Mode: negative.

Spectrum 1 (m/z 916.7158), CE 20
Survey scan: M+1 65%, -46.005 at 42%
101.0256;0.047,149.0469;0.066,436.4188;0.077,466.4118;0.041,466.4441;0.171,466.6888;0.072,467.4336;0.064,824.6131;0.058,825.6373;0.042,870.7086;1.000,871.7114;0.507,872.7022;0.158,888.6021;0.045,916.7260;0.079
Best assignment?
The ion is C51H98NO12-. Confidence 0.99. RT = 5.8 min.
Fragment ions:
101.0256 = C4H5O3-
149.0469 = C5H9O5-
436.4188 = C28H54NO2-
466.4441 = C33H56N-
870.7086 = C50H96NO10- (loss of CH2O2)

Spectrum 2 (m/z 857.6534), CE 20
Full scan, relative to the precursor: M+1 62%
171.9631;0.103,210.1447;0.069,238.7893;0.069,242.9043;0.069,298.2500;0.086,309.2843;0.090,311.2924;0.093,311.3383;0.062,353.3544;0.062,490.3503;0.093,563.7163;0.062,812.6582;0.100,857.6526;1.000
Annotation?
No annotation. RT = 5.8 min

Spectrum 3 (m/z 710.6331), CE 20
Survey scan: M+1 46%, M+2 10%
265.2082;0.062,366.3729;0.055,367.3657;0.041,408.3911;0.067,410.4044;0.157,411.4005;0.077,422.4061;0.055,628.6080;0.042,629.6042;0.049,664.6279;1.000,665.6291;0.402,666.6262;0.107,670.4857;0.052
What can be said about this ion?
The ion is C43H84NO6-. Confidence 1.00. RT = 5.9 min.
Fragment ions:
366.3729 = C24H48NO-
410.4044 = C26H52NO2-
628.6080 = C42H78NO2- (loss of CH6O4)
629.6042 = C39H81O5- (loss of C4H3NO)
664.6279 = C42H82NO4- (loss of CH2O2)

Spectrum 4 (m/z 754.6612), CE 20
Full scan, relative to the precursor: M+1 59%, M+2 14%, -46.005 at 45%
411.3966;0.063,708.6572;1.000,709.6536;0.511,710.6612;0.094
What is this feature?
The ion is C45H88NO7-. Confidence 1.00. RT = 6.2 min.
Fragment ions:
411.3966 = C30H51-
708.6572 = C44H86NO5- (loss of CH2O2)

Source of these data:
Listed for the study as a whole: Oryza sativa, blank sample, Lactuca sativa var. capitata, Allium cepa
Instrument: Waters Xevo G2 Q-Tof
This injection: cultivar: Shimasanngo; organism: Momordica charantia var. pavel; tissue: leaf, stem; growth med: soil (promix and vermiculite)
Study: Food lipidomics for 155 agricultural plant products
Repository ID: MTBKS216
